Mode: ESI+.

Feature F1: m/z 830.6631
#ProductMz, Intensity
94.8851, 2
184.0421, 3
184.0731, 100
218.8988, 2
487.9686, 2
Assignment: Level 3: PC 39:1 | C47H92NO8P | [M+H]+. Sum composition; the individual chains are not resolved. tR 17.5 min. CE 30.
Peak assignments: 184.0731 C5H15NO4P+

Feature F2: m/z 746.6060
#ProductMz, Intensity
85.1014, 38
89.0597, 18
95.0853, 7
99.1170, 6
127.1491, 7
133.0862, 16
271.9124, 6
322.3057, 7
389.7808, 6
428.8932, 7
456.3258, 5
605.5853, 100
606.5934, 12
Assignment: Composition C42H85NO7P+; not identified further. tR 17.5 min. CE 30.
Peak assignments: 85.1014 C6H13+ | 95.0853 C7H11+ | 99.1170 C7H15+ | 605.5853 C40H77O3+ (loss of C2H8NO4P)

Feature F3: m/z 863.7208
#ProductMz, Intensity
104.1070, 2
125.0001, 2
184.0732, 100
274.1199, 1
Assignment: Composition C48H100N2O8P+; not identified further. tR 17.5 min. CE 30.
Peak assignments: 184.0732 C5H15NO4P+

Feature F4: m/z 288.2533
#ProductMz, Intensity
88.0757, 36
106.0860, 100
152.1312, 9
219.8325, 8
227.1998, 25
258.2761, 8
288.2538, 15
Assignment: [M+H]+ of C16H33NO3: Lauryl diethanolamide, CCCCCCCCCCCC(=O)N(CCO)CCO, or an isomer much like it. tR 17.5 min. CE 30.
Candidates for C16H33NO3 [M+H]+, with the chance of each: Lauryl diethanolamide, CCCCCCCCCCCC(=O)N(CCO)CCO, p=0.16 | none of these, p=0.84
Peak assignments: 88.0757 C4H10NO+ | 106.0860 C4H12NO2+ (loss of C12H22O) | 227.1998 C14H27O2+ (loss of C2H7NO) | 288.2538 C16H34NO3+ precursor

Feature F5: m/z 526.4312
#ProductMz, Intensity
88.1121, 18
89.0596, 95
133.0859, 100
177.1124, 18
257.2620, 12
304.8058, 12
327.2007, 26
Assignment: Ion C27H60NO8+, likely [M+NH4]+ of C27H56O8; structure open. Class: Organooxygen compounds. tR 17.5 min. CE 30.
Candidates for C27H56O8 [M+NH4]+, with the chance of each: CCCCCCCCCCCCCOCCOCCOCCOCCOCCOCCOCCO, p=0.19 | CCCCCCCCCCCC(C)OCCOCCOCCOCCOCCOCCOCCO (in silico), p=0.10 | none of these, p=0.71
Peak assignments: 327.2007 C14H31O8+ (loss of C13H29N)

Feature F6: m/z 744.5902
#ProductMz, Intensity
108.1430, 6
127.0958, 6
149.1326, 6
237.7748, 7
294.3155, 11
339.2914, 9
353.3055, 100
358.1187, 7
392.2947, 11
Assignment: Ion C42H83NO7P+, likely [M+H]+ of C42H82NO7P; structure open. tR 17.5 min. CE 30.
Peak assignments: 149.1326 C11H17+ | 294.3155 C20H40N+ | 353.3055 C22H41O3+ | 392.2947 C27H38NO+

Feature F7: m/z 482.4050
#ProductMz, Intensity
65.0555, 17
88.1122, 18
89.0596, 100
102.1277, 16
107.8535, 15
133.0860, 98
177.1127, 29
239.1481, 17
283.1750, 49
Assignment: Ion C25H56NO7+, likely [M+NH4]+ of C25H52O7; structure open. tR 17.5 min. CE 30.
Candidates for C25H52O7 [M+NH4]+, with the chance of each: CCCCCCCCCCCCCOCCOCCOCCOCCOCCOCCO, p=0.28 | CCCCCCCCCCCC(C)OCCOCCOCCOCCOCCOCCO (in silico), p=0.06 | none of these, p=0.66
Peak assignments: 239.1481 C10H23O6+ | 283.1750 C12H27O7+ (loss of C13H29N)

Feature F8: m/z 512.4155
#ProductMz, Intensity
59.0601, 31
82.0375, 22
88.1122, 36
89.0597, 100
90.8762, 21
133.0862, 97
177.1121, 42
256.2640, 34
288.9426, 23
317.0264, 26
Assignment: Composition C26H58NO8+; not identified further. tR 17.5 min. CE 30.
Peak assignments: 89.0597 C4H9O2+ | 133.0862 C6H13O3+ | 177.1121 C8H17O4+ | 256.2640 C16H34NO+

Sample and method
Sample origin: Caenorhabditis elegans
Mass spectrometer: Thermo Orbitrap ID-X Tribrid
Genotype: osm-8(dr170) mutant
Material: whole worms (day 1 adults)
Method: positive mode lipidomics, C18
Medium: NGM plates with OP50, 51 mM NaCl
Time: day 1 adult
Sample: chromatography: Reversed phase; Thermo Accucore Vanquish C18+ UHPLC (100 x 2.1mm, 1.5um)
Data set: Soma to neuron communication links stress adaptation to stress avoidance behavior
